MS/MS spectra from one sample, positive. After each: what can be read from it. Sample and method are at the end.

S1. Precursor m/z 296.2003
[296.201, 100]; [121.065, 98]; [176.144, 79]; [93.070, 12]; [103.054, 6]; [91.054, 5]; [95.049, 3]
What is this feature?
Composition C20H26NO+; not identified further. (p = 0.99). Eluted at 524 s.
Peak formulas, by exact mass: m/z 91.054 C7H7+; m/z 93.070 C7H9+; m/z 103.054 C8H7+; m/z 121.065 C8H9O+; m/z 176.144 C12H18N+; m/z 296.201 C20H26NO+ (precursor)

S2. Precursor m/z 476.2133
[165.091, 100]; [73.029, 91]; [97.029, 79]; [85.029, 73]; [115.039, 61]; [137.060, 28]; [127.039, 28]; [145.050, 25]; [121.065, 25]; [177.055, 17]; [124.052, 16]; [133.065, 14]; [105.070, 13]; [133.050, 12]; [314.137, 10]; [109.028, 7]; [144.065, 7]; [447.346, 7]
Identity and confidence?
Ion C21H34NO11+, likely [M+NH4]+ of C21H30O11; structure open. Likely class: Organooxygen compounds. (p = 0.97). Eluted at 526 s.
Peak formulas, by exact mass: m/z 73.029 C3H5O2+; m/z 85.029 C4H5O2+; m/z 97.029 C5H5O2+; m/z 105.070 C8H9+; m/z 109.028 C6H5O2+; m/z 115.039 C5H7O3+; m/z 121.065 C8H9O+; m/z 124.052 C7H8O2+•; m/z 127.039 C6H7O3+; m/z 133.050 C5H9O4+; m/z 133.065 C9H9O+; m/z 137.060 C8H9O2+; m/z 145.050 C6H9O4+; m/z 165.091 C10H13O2+; m/z 177.055 C10H9O3+
Ranked candidates for C21H30O11 [M+NH4]+: Gein, C=CCc1ccc(OC2OC(COC3OCC(O)C(O)C3O)C(O)C(O)C2O)c(OC)c1, p=0.44; not listed, p=0.56

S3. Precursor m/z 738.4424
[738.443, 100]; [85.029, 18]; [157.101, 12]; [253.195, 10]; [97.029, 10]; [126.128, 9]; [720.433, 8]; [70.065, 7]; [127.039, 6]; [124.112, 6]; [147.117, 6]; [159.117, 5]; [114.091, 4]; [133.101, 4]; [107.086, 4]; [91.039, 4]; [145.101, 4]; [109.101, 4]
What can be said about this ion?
Ion C39H64NO12+, likely [M+H]+ of C39H63NO12; structure open. Likely class: Steroids and steroid derivatives. (p = 0.99). Eluted at 515 s.
Peak formulas, by exact mass: m/z 70.065 C4H8N+; m/z 85.029 C4H5O2+; m/z 91.039 C3H7O3+; m/z 97.029 C5H5O2+; m/z 107.086 C8H11+; m/z 109.101 C8H13+; m/z 114.091 C6H12NO+; m/z 124.112 C8H14N+; m/z 126.128 C8H16N+; m/z 127.039 C6H7O3+; m/z 133.101 C10H13+; m/z 145.101 C11H13+; m/z 147.117 C11H15+; m/z 157.101 C12H13+; m/z 159.117 C12H15+; m/z 253.195 C19H25+; m/z 720.433 C39H62NO11+ loss of H2O; m/z 738.443 C39H64NO12+ (precursor)
Ranked candidates for C39H63NO12 [M+H]+: CC1CCC2(NC1)OC1CC3C4CC=C5CC(OC6OC(CO)C(O)C(OC7OC(CO)C(O)C(O)C7O)C6O)CCC5(C)C4CCC3(C)C1C2C, p=0.07; CC1CCC2(NC1)OC1CC3C4CC=C5CC(OC6OC(CO)C(OC7OC(CO)C(O)C(O)C7O)C(O)C6O)CCC5(C)C4CCC3(C)C1C2C (in silico), p=0.05; not listed, p=0.88

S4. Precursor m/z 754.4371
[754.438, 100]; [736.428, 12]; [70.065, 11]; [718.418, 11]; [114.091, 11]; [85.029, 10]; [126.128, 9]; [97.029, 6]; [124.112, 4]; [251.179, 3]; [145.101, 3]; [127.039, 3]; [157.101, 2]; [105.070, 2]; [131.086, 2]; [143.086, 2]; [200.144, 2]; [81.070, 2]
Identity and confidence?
Ion C39H64NO13+, likely [M+H]+ of C39H63NO13; structure open. Likely class: Steroids and steroid derivatives. (p = 0.99). Eluted at 500 s.
Peak formulas, by exact mass: m/z 70.065 C4H8N+; m/z 81.070 C6H9+; m/z 85.029 C4H5O2+; m/z 97.029 C5H5O2+; m/z 105.070 C8H9+; m/z 114.091 C6H12NO+; m/z 124.112 C8H14N+; m/z 126.128 C8H16N+; m/z 127.039 C6H7O3+; m/z 131.086 C10H11+; m/z 143.086 C11H11+; m/z 145.101 C11H13+; m/z 157.101 C12H13+; m/z 200.144 C14H18N+; m/z 251.179 C19H23+; m/z 718.418 C39H60NO11+ loss of 2 H2O; m/z 736.428 C39H62NO12+ loss of H2O; m/z 754.438 C39H64NO13+ (precursor)
Ranked candidates for C39H63NO13 [M+H]+: CC1CCC2(NC1)OC1CC3C4CC=C5CC(OC6OC(CO)C(OC7OC(CO)C(O)C(O)C7O)C(O)C6O)CCC5(C)C4CC(O)C3(C)C1C2C (in silico), p=0.15; not listed, p=0.85

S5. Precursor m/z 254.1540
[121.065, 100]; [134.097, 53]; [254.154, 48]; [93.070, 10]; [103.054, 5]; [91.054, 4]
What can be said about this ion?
Composition C17H20NO+; not identified further. (p = 0.99). Eluted at 489 s.
Peak formulas, by exact mass: m/z 93.070 C7H9+; m/z 103.054 C8H7+; m/z 121.065 C8H9O+; m/z 134.097 C9H12N+; m/z 254.154 C17H20NO+ (precursor)

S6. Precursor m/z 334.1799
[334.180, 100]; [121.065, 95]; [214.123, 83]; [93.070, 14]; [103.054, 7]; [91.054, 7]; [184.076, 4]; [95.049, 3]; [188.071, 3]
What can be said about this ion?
Composition C22H24NO2+; not identified further. (p = 0.99). Eluted at 508 s.
Peak formulas, by exact mass: m/z 91.054 C7H7+; m/z 93.070 C7H9+; m/z 103.054 C8H7+; m/z 121.065 C8H9O+; m/z 214.123 C14H16NO+; m/z 334.180 C22H24NO2+ (precursor)

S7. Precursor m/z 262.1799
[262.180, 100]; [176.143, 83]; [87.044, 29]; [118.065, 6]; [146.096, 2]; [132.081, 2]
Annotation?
Composition C16H24NO2+; not identified further. (p = 0.99). Eluted at 507 s.
Peak formulas, by exact mass: m/z 87.044 C4H7O2+; m/z 118.065 C8H8N+; m/z 176.143 C12H18N+ loss of C4H6O2; m/z 262.180 C16H24NO2+ (precursor)

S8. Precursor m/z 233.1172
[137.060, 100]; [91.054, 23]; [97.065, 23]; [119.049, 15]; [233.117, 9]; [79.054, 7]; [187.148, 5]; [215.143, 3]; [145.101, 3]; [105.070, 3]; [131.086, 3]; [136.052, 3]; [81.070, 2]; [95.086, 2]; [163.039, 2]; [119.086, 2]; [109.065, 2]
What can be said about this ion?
Composition C14H17O3+; not identified further. (p = 1.00). Eluted at 498 s.
Peak formulas, by exact mass: m/z 79.054 C6H7+; m/z 91.054 C7H7+; m/z 97.065 C6H9O+; m/z 119.049 C8H7O+; m/z 137.060 C8H9O2+ loss of C6H8O; m/z 233.117 C14H17O3+ (precursor)

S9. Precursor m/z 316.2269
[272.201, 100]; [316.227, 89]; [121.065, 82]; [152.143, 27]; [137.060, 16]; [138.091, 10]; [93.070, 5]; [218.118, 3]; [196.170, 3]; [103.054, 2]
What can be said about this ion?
Composition C20H30NO2+; not identified further. (p = 0.98). Eluted at 508 s.
Peak formulas, by exact mass: m/z 93.070 C7H9+; m/z 121.065 C8H9O+; m/z 137.060 C8H9O2+; m/z 138.091 C8H12NO+; m/z 152.143 C10H18N+; m/z 272.201 C18H26NO+ loss of C2H4O; m/z 316.227 C20H30NO2+ (precursor)

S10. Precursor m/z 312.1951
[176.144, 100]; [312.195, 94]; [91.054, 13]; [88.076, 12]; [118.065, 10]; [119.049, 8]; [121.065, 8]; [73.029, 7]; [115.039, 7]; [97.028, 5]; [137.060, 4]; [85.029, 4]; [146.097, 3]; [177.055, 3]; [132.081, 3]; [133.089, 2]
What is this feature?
Composition C20H26NO2+; not identified further. (p = 0.99). Eluted at 517 s.
Peak formulas, by exact mass: m/z 73.029 C3H5O2+; m/z 88.076 C4H10NO+; m/z 91.054 C7H7+; m/z 97.028 C5H5O2+; m/z 118.065 C8H8N+; m/z 119.049 C8H7O+; m/z 121.065 C8H9O+; m/z 176.144 C12H18N+; m/z 312.195 C20H26NO2+ (precursor)

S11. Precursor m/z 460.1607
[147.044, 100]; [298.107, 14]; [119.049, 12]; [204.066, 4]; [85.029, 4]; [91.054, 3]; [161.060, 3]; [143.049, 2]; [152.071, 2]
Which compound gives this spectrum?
Composition C23H26NO9+; not identified further. (p = 0.91). Eluted at 489 s.
Peak formulas, by exact mass: m/z 119.049 C8H7O+; m/z 147.044 C9H7O2+; m/z 298.107 C17H16NO4+

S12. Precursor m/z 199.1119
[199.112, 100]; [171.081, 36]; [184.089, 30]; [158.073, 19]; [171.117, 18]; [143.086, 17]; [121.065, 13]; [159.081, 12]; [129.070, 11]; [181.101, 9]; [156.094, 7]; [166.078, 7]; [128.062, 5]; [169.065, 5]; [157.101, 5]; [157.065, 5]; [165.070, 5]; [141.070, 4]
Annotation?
Composition C14H15O+; not identified further. (p = 1.00). Eluted at 486 s.
Peak formulas, by exact mass: m/z 121.065 C8H9O+ loss of C6H6; m/z 128.062 C10H8+•; m/z 129.070 C10H9+ loss of C4H6O; m/z 141.070 C11H9+ loss of C3H6O; m/z 143.086 C11H11+ loss of C3H4O; m/z 156.094 C12H12+•; m/z 157.065 C11H9O+ loss of C3H6; m/z 157.101 C12H13+ loss of C2H2O; m/z 158.073 C11H10O+•; m/z 159.081 C11H11O+ loss of C3H4; m/z 165.070 C13H9+ loss of CH6O; m/z 166.078 C13H10+•; m/z 169.065 C12H9O+ loss of C2H6; m/z 171.081 C12H11O+ loss of C2H4; m/z 171.117 C13H15+ loss of CO; m/z 181.101 C14H13+ loss of H2O; m/z 184.089 C13H12O+•; m/z 199.112 C14H15O+ (precursor)

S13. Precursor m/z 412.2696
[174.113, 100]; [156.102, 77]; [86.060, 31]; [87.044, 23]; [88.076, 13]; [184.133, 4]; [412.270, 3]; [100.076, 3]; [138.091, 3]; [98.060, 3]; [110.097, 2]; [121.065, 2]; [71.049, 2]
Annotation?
Ion formula probably C22H38NO6+. (p = 0.68). Eluted at 526 s.
Peak formulas, by exact mass: m/z 86.060 C4H8NO+; m/z 87.044 C4H7O2+; m/z 88.076 C4H10NO+; m/z 156.102 C8H14NO2+; m/z 174.113 C8H16NO3+; m/z 184.133 C10H18NO2+; m/z 412.270 C22H38NO6+ (precursor)

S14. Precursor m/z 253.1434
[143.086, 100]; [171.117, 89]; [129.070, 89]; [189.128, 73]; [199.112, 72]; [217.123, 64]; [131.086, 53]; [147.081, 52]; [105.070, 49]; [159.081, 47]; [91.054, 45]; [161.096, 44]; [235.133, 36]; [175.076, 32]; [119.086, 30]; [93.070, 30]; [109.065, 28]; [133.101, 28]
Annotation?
Ion C14H21O4+, likely [M+H]+ of C14H20O4; structure open. (p = 0.92). Eluted at 485 s.
Peak formulas, by exact mass: m/z 91.054 C7H7+; m/z 93.070 C7H9+; m/z 105.070 C8H9+; m/z 109.065 C7H9O+; m/z 119.086 C9H11+; m/z 129.070 C10H9+; m/z 131.086 C10H11+; m/z 133.101 C10H13+; m/z 143.086 C11H11+; m/z 147.081 C10H11O+; m/z 159.081 C11H11O+ loss of C3H10O3; m/z 161.096 C11H13O+ loss of C3H8O3; m/z 171.117 C13H15+ loss of CH6O4; m/z 175.076 C11H11O2+ loss of C3H10O2; m/z 189.128 C13H17O+ loss of CH2O2 + H2O; m/z 199.112 C14H15O+ loss of 3 H2O; m/z 217.123 C14H17O2+ loss of 2 H2O; m/z 235.133 C14H19O3+ loss of H2O

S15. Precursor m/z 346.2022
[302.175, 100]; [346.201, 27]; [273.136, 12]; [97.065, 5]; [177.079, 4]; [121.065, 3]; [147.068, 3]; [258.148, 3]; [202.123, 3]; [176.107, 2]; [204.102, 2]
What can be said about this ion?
Composition C20H28NO4+; not identified further. (p = 1.00). Eluted at 499 s.
Peak formulas, by exact mass: m/z 97.065 C6H9O+; m/z 273.136 C16H19NO3+•; m/z 302.175 C18H24NO3+ loss of C2H4O; m/z 346.201 C20H28NO4+ (precursor)

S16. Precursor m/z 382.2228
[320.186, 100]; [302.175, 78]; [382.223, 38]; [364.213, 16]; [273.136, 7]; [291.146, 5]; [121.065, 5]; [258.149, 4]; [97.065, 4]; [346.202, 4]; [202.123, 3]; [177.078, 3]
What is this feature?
Ion C20H32NO6+, likely [M+H]+ of C20H31NO6; structure open. (p = 0.90). Eluted at 498 s.
Peak formulas, by exact mass: m/z 121.065 C8H9O+; m/z 302.175 C18H24NO3+ loss of C2H8O3; m/z 320.186 C18H26NO4+ loss of C2H6O2; m/z 364.213 C20H30NO5+ loss of H2O; m/z 382.223 C20H32NO6+ (precursor)

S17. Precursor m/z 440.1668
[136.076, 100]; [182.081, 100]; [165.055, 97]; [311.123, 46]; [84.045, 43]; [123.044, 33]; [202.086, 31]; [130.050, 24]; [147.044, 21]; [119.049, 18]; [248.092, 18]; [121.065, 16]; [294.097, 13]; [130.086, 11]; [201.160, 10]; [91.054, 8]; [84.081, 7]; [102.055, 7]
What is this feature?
Ion C19H26N3O9+, likely [M+H]+ of C19H25N3O9; structure open. Likely class: Carboxylic acids and derivatives. (p = 0.97). Eluted at 524 s.
Peak formulas, by exact mass: m/z 84.045 C4H6NO+; m/z 84.081 C5H10N+; m/z 91.054 C7H7+; m/z 102.055 C4H8NO2+; m/z 119.049 C8H7O+; m/z 121.065 C8H9O+; m/z 123.044 C7H7O2+; m/z 130.050 C5H8NO3+; m/z 130.086 C6H12NO2+; m/z 136.076 C8H10NO+; m/z 147.044 C9H7O2+; m/z 165.055 C9H9O3+; m/z 182.081 C9H12NO3+; m/z 201.160 C10H21N2O2+; m/z 202.086 C12H12NO2+; m/z 248.092 C13H14NO4+; m/z 294.097 C14H16NO6+; m/z 311.123 C14H19N2O6+
Ranked candidates for C19H25N3O9 [M+H]+: NC(CCC(=O)NC(CCC(=O)NC(Cc1ccc(O)cc1)C(=O)O)C(=O)O)C(=O)O (in silico), p=0.15; NC(CCC(=O)NC(CCC(=O)O)C(=O)NC(Cc1ccc(O)cc1)C(=O)O)C(=O)O (in silico), p=0.03; not listed, p=0.82

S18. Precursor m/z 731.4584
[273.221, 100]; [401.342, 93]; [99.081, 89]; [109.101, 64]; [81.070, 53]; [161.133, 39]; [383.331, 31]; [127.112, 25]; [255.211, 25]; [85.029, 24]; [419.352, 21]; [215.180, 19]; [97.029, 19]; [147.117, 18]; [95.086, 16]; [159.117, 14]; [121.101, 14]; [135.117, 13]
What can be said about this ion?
Ion C38H67O13+, likely [M+H]+ of C38H66O13; structure open. Likely class: Steroids and steroid derivatives. (p = 0.98). Eluted at 521 s.
Peak formulas, by exact mass: m/z 81.070 C6H9+; m/z 85.029 C4H5O2+; m/z 95.086 C7H11+; m/z 97.029 C5H5O2+; m/z 99.081 C6H11O+; m/z 109.101 C8H13+; m/z 121.101 C9H13+; m/z 127.112 C8H15O+; m/z 135.117 C10H15+; m/z 147.117 C11H15+; m/z 159.117 C12H15+; m/z 161.133 C12H17+; m/z 215.180 C16H23+; m/z 255.211 C19H27+; m/z 273.221 C19H29O+; m/z 383.331 C27H43O+; m/z 401.342 C27H45O2+; m/z 419.352 C27H47O3+

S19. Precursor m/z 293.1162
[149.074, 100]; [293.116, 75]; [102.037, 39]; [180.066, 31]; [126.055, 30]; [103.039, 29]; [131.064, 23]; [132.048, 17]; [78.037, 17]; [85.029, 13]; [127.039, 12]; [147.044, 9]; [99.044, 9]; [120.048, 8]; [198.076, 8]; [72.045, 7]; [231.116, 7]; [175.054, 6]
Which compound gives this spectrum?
Composition C11H21N2O5S+; not identified further. (p = 0.91). Eluted at 497 s.
Peak formulas, by exact mass: m/z 72.045 C3H6NO+; m/z 78.037 C2H8NS+; m/z 85.029 C4H5O2+; m/z 99.044 C5H7O2+; m/z 102.037 C4H8NS+; m/z 103.039 C4H7O3+; m/z 120.048 C4H10NOS+; m/z 126.055 C6H8NO2+; m/z 127.039 C6H7O3+; m/z 131.064 C5H11N2S+; m/z 132.048 C5H10NOS+; m/z 147.044 C9H7O2+; m/z 149.074 C5H13N2OS+; m/z 175.054 C6H11N2O2S+; m/z 180.066 C9H10NO3+; m/z 198.076 C9H12NO4+ loss of C2H9NOS; m/z 231.116 C10H19N2O2S+ loss of CH2O3; m/z 293.116 C11H21N2O5S+ (precursor)

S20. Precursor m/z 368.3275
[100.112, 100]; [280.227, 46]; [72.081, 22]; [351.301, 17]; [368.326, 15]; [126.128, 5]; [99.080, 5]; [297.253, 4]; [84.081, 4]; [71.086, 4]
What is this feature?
Composition C21H42N3O2+; not identified further. (p = 0.96). Eluted at 496 s.
Peak formulas, by exact mass: m/z 72.081 C4H10N+; m/z 99.080 C6H11O+; m/z 100.112 C6H14N+; m/z 126.128 C8H16N+; m/z 280.227 C17H30NO2+ loss of C4H12N2; m/z 297.253 C17H33N2O2+ loss of C4H9N; m/z 351.301 C21H39N2O2+ loss of NH3; m/z 368.326 C21H42N3O2+ (precursor)

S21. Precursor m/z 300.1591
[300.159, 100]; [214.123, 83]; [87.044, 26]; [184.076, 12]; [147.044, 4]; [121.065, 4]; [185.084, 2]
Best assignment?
Composition C18H22NO3+; not identified further. (p = 0.98). Eluted at 489 s.
Peak formulas, by exact mass: m/z 87.044 C4H7O2+; m/z 121.065 C8H9O+; m/z 147.044 C9H7O2+; m/z 184.076 C12H10NO+; m/z 214.123 C14H16NO+ loss of C4H6O2; m/z 300.159 C18H22NO3+ (precursor)

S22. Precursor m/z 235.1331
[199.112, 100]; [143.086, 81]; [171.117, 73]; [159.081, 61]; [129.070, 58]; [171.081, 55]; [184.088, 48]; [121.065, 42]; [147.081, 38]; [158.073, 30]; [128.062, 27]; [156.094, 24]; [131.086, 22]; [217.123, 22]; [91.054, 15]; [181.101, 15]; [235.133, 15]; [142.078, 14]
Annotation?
Composition C14H19O3+; not identified further. (p = 1.00). Eluted at 487 s.
Peak formulas, by exact mass: m/z 91.054 C7H7+; m/z 121.065 C8H9O+; m/z 128.062 C10H8+•; m/z 129.070 C10H9+; m/z 131.086 C10H11+; m/z 142.078 C11H10+•; m/z 143.086 C11H11+ loss of C3H8O3; m/z 147.081 C10H11O+ loss of C4H8O2; m/z 156.094 C12H12+•; m/z 158.073 C11H10O+•; m/z 159.081 C11H11O+ loss of C3H8O2; m/z 171.081 C12H11O+ loss of C2H8O2; m/z 171.117 C13H15+ loss of CH2O2 + H2O; m/z 181.101 C14H13+ loss of 3 H2O; m/z 184.088 C13H12O+•; m/z 199.112 C14H15O+ loss of 2 H2O; m/z 217.123 C14H17O2+ loss of H2O; m/z 235.133 C14H19O3+ (precursor)

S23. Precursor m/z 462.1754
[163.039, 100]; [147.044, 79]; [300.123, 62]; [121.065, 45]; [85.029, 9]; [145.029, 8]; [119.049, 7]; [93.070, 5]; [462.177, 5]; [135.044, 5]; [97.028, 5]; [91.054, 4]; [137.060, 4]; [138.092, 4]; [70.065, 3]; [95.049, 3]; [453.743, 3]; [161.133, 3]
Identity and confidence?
Ion C23H28NO9+, likely [M+H]+ of C23H27NO9; structure open. Likely class: Organooxygen compounds. (p = 0.96). Eluted at 517 s.
Peak formulas, by exact mass: m/z 85.029 C4H5O2+; m/z 91.054 C7H7+; m/z 93.070 C7H9+; m/z 97.028 C5H5O2+; m/z 119.049 C8H7O+; m/z 121.065 C8H9O+; m/z 135.044 C8H7O2+; m/z 137.060 C8H9O2+; m/z 145.029 C9H5O2+; m/z 147.044 C9H7O2+; m/z 163.039 C9H7O3+; m/z 300.123 C17H18NO4+; m/z 462.177 C23H28NO9+ (precursor)
Ranked candidates for C23H27NO9 [M+H]+: O=C(C=Cc1ccc(O)c(O)c1)NCCc1ccc(OC2OC(CO)C(O)C(O)C2O)cc1 (in silico), p=0.09; O=C(C=Cc1ccc(O)c(OC2OC(CO)C(O)C(O)C2O)c1)NCCc1ccc(O)cc1 (in silico), p=0.08; not listed, p=0.83

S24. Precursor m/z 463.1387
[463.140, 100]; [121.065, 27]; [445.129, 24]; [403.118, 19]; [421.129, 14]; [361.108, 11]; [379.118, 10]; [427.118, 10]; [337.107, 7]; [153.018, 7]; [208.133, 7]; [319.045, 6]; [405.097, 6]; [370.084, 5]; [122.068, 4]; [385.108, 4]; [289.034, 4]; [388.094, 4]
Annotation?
Ion C26H23O8+, likely [M+H]+ of C26H22O8; structure open. (p = 0.92). Eluted at 528 s.
Peak formulas, by exact mass: m/z 121.065 C8H9O+; m/z 153.018 C7H5O4+; m/z 289.034 C14H9O7+; m/z 319.045 C15H11O8+; m/z 337.107 C20H17O5+; m/z 361.108 C22H17O5+; m/z 370.084 C23H14O5+•; m/z 379.118 C22H19O6+ loss of C4H4O2; m/z 385.108 C24H17O5+ loss of C2H6O3; m/z 388.094 C23H16O6+•; m/z 403.118 C24H19O6+ loss of C2H4O2; m/z 405.097 C23H17O7+ loss of C3H6O; m/z 421.129 C24H21O7+ loss of C2H2O; m/z 427.118 C26H19O6+ loss of 2 H2O; m/z 445.129 C26H21O7+ loss of H2O; m/z 463.140 C26H23O8+ (precursor)
Ranked candidates for C26H22O8 [M+H]+: CC(=O)c1c(C)c(-c2c(C)c(C(C)=O)c(O)c3c(O)cc(O)cc23)c2cc(O)cc(O)c2c1O, p=0.45; COc1cccc2c1C(=O)c1c(O)cc(C)c(-c3c(OC)cc(OC)c(C(C)=O)c3O)c1C2=O, p=0.03; not listed, p=0.52

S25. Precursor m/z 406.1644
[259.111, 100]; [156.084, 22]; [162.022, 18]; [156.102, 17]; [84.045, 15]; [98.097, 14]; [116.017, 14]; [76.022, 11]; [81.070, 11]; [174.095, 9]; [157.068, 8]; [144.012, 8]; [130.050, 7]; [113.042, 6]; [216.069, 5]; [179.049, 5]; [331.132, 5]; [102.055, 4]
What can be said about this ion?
Ion C16H28N3O7S+, likely [M+H]+ of C16H27N3O7S; structure open. Likely class: Carboxylic acids and derivatives. (p = 0.92). Eluted at 497 s.
Peak formulas, by exact mass: m/z 76.022 C2H6NS+; m/z 81.070 C6H9+; m/z 84.045 C4H6NO+; m/z 98.097 C6H12N+; m/z 102.055 C4H8NO2+; m/z 113.042 C6H9S+; m/z 116.017 C4H6NOS+; m/z 130.050 C5H8NO3+; m/z 144.012 C5H6NO2S+; m/z 156.084 C8H14NS+; m/z 156.102 C8H14NO2+; m/z 157.068 C8H13OS+; m/z 162.022 C5H8NO3S+; m/z 174.095 C8H16NOS+; m/z 216.069 C9H14NO3S+; m/z 259.111 C11H19N2O3S+; m/z 331.132 C14H23N2O5S+ loss of C2H5NO2
Ranked candidates for C16H27N3O7S [M+H]+: CCCC(CC=O)SCC(NC(=O)CCC(N)C(=O)O)C(=O)NCC(=O)O, p=0.37; not listed, p=0.63

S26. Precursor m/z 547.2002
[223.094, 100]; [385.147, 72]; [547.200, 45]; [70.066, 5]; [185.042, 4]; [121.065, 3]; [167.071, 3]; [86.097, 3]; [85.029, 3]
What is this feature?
Ion C22H36NaO14+, likely [M+Na]+ of C22H36O14; structure open. (p = 0.96). Eluted at 491 s.
Peak formulas, by exact mass: m/z 223.094 C10H16NaO4+; m/z 385.147 C16H26NaO9+; m/z 547.200 C22H36NaO14+ (precursor)

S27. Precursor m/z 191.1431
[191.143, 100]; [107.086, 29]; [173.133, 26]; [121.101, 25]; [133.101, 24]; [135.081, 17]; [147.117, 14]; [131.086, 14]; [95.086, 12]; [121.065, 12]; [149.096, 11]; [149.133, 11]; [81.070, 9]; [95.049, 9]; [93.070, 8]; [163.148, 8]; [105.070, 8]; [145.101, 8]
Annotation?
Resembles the [M+H-2H2O]+ spectrum of Dihydrojasmonic Acid (CCCCCC1C(=O)CCC1CC(=O)O, m/z 177.1274); the precursor differs by +CH2. (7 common, 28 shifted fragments) Ion formula C13H19O+. Most simply one more CH2 (methylated form or homolog), position undetermined. Treat the relationship as a lead only. Eluted at 526 s.
Peak formulas, by exact mass: m/z 81.070 C6H9+; m/z 93.070 C7H9+ loss of C6H10O; m/z 95.049 C6H7O+ loss of C7H12; m/z 95.086 C7H11+ loss of C6H8O; m/z 105.070 C8H9+ loss of C5H10O; m/z 107.086 C8H11+ loss of C5H8O; m/z 121.065 C8H9O+ loss of C5H10; m/z 121.101 C9H13+ loss of C4H6O; m/z 131.086 C10H11+ loss of C3H8O; m/z 133.101 C10H13+ loss of C3H6O; m/z 135.081 C9H11O+ loss of C4H8; m/z 145.101 C11H13+ loss of C2H6O; m/z 147.117 C11H15+ loss of C2H4O; m/z 149.096 C10H13O+ loss of C3H6; m/z 149.133 C11H17+ loss of C2H2O; m/z 163.148 C12H19+ loss of CO; m/z 173.133 C13H17+ loss of H2O; m/z 191.143 C13H19O+ (precursor)

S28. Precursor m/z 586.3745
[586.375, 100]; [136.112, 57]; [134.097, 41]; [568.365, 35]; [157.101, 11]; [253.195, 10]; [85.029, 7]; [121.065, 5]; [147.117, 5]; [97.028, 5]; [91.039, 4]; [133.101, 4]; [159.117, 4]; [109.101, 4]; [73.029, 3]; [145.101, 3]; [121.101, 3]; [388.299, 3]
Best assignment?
Composition C34H52NO7+; not identified further. Likely class: Steroids and steroid derivatives. (p = 0.93). Eluted at 505 s.
Peak formulas, by exact mass: m/z 73.029 C3H5O2+; m/z 85.029 C4H5O2+; m/z 91.039 C3H7O3+; m/z 97.028 C5H5O2+; m/z 109.101 C8H13+; m/z 121.065 C8H9O+; m/z 121.101 C9H13+; m/z 133.101 C10H13+; m/z 134.097 C9H12N+; m/z 136.112 C9H14N+; m/z 145.101 C11H13+; m/z 147.117 C11H15+; m/z 157.101 C12H13+; m/z 159.117 C12H15+; m/z 253.195 C19H25+; m/z 388.299 C28H38N+; m/z 568.365 C34H50NO6+ loss of H2O; m/z 586.375 C34H52NO7+ (precursor)

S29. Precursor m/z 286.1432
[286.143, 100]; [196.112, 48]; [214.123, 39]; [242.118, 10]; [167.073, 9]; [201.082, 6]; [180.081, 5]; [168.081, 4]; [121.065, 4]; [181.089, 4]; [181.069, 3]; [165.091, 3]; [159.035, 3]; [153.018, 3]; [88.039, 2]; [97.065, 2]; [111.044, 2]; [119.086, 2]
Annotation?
Ion C17H20NO3+, likely [M+H]+ of C17H19NO3; structure open. (p = 0.96). Eluted at 521 s.
Peak formulas, by exact mass: m/z 88.039 C3H6NO2+; m/z 97.065 C6H9O+; m/z 111.044 C6H7O2+; m/z 119.086 C9H11+; m/z 121.065 C8H9O+; m/z 165.091 C10H13O2+; m/z 167.073 C12H9N+•; m/z 168.081 C12H10N+; m/z 180.081 C13H10N+; m/z 196.112 C14H14N+ loss of C3H6O3; m/z 214.123 C14H16NO+ loss of C3H4O2; m/z 242.118 C15H16NO2+ loss of C2H4O; m/z 286.143 C17H20NO3+ (precursor)

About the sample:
Species: Solanum lycopersicum
Instrument: Q Exactive
Material: Leaves
Method: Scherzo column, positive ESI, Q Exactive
Extract: methanol-water (1:1)
Data set: Tomato Endophyte Positive Mode
